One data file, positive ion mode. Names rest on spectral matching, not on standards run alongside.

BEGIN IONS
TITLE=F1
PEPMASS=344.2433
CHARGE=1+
67.055 44 C5H7+
69.071 52 C5H9+
79.055 46 C6H7+
81.071 40 C6H9+
91.055 24 C7H7+
93.070 29 C7H9+
95.050 35 C6H7O+
95.086 26 C7H11+
97.065 100 C6H9O+
115.076 36 C6H11O2+
END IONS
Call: Ion C18H34NO5+, likely [M+NH4]+ of C18H30O5; structure open. Confidence 0.98. Collision energy 27.5.

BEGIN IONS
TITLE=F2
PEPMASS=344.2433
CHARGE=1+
67.055 19 C5H7+
69.071 100 C5H9+
71.050 50 C4H7O+
79.055 18 C6H7+
81.071 17 C6H9+
97.065 27 C6H9O+
115.076 35 C6H11O2+
287.055 18
315.049 16
330.074 50
END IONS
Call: Ion C18H34NO5+, likely [M+NH4]+ of C18H30O5; structure open. Confidence 0.91. Collision energy 27.5.

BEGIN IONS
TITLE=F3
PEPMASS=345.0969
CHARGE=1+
151.039 3 C8H7O3+ (C10H10O4 lost)
231.065 5 C13H11O4+ (C5H6O3 lost)
259.060 9 C14H11O5+ (C4H6O2 lost)
287.055 16 C15H11O6+ (C3H6O lost)
301.071 6 C16H13O6+ (C2H4O lost)
314.043 3
315.050 12 C16H11O7+ (C2H6 lost)
329.066 19 C17H13O7+ (CH4 lost)
330.073 62 C17H14O7+•
345.097 100 C18H17O7+ (precursor)
END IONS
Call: C18H16O7, [M+H]+: Pachypodol or an isomer (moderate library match). COc1cc(O)c2c(=O)c(OC)c(-c3ccc(O)c(OC)c3)oc2c1 Ambiguous: Ayanin (COc1cc(O)c2c(=O)c(OC)c(-c3ccc(OC)c(O)c3)oc2c1) fits too. Collision energy 27.5.

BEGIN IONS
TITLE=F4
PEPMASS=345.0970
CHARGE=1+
81.070 8 C6H9+
95.086 5 C7H11+
137.060 6 C8H9O2+
193.123 19
287.055 24 C15H11O6+ (C3H6O lost)
313.107 8
315.050 17 C16H11O7+ (C2H6 lost)
329.068 9 C17H13O7+ (CH4 lost)
330.073 49 C17H14O7+•
345.097 100 C18H17O7+ (precursor)
END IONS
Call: Ion C18H17O7+, likely [M+H]+ of C18H16O7; structure open. Confidence 0.99. Collision energy 27.5.
Candidates for C18H16O7 [M+H]+, with the chance of each: COc1ccc(-c2oc3cc(O)cc(O)c3c(=O)c2OC)cc1OC (0.09); Pachypodol, COc1cc(O)c2c(=O)c(OC)c(-c3ccc(O)c(OC)c3)oc2c1 (0.05); something else (0.86)

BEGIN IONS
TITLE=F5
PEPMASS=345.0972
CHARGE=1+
231.065 4 C13H11O4+ (C5H6O3 lost)
259.061 9 C14H11O5+ (C4H6O2 lost)
287.055 14 C15H11O6+ (C3H6O lost)
301.070 4 C16H13O6+ (C2H4O lost)
314.042 2
315.050 14 C16H11O7+ (C2H6 lost)
329.066 14 C17H13O7+ (CH4 lost)
330.074 64 C17H14O7+•
331.077 2
345.097 100 C18H17O7+ (precursor)
END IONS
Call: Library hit: Pachypodol; C18H16O7; [M+H]+; COc1cc(O)c2c(=O)c(OC)c(-c3ccc(O)c(OC)c3)oc2c1. The isomer Penduletin (COc1cc2oc(-c3ccc(O)cc3)c(OC)c(=O)c2c(O)c1OC) fits about as well. Collision energy 27.5.

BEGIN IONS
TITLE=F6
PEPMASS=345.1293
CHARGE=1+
61.029 6 C2H5O2+
69.034 9 C4H5O+
85.029 49 C4H5O2+
97.029 13 C5H5O2+
111.044 9 C6H7O2+
127.039 11 C6H7O3+
139.039 22 C7H7O3+
145.050 17 C6H9O4+
148.039 100 C8H6NO2+ (C6H15NO6 lost)
180.087 5 C6H14NO5+ (C8H7NO3 lost)
END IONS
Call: Ion C14H21N2O8+, likely [M+NH4]+ of C14H17NO8; structure open. Confidence 0.99. Collision energy 27.5.
Candidates for C14H17NO8 [M+NH4]+, with the chance of each: N#CC(OC1OC(CO)C(O)C(O)C1O)c1ccc(O)c(O)c1 (0.45); something else (0.55)

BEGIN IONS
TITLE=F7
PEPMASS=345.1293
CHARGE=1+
69.034 7 C4H5O+
85.029 47 C4H5O2+
97.029 10 C5H5O2+
111.044 9 C6H7O2+
127.039 8 C6H7O3+
139.039 20 C7H7O3+
145.050 19 C6H9O4+
148.039 100 C8H6NO2+ (C6H15NO6 lost)
163.060 7 C6H11O5+ (C8H10N2O3 lost)
180.087 10 C6H14NO5+ (C8H7NO3 lost)
END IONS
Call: Ion C14H21N2O8+, likely [M+NH4]+ of C14H17NO8; structure open. Confidence 0.99. Collision energy 27.5.
Candidates for C14H17NO8 [M+NH4]+, with the chance of each: N#CC(OC1OC(CO)C(O)C(O)C1O)c1ccc(O)c(O)c1 (0.45); something else (0.55)

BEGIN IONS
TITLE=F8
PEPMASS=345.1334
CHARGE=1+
111.045 25 C6H7O2+
239.070 24 C15H11O3+ (C4H10O3 lost)
256.073 23 C15H12O4+•
267.102 31 C17H15O3+ (C2H6O3 lost)
268.073 26 C16H12O4+•
269.081 29 C16H13O4+ (C3H8O2 lost)
299.092 100 C17H15O5+ (C2H6O lost)
313.107 32 C18H17O5+ (CH4O lost)
327.123 92 C19H19O5+ (H2O lost)
345.134 72 C19H21O6+ (precursor)
END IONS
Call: Ion C19H21O6+, likely [M+H]+ of C19H20O6; structure open. Confidence 0.99. Collision energy 27.5.

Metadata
Source given for the study: Macadamia ternifolia
MS platform: Q Exactive
Data set: Reference metabolome of Macadamia ternifolia, several tissues, redundant spectra removed
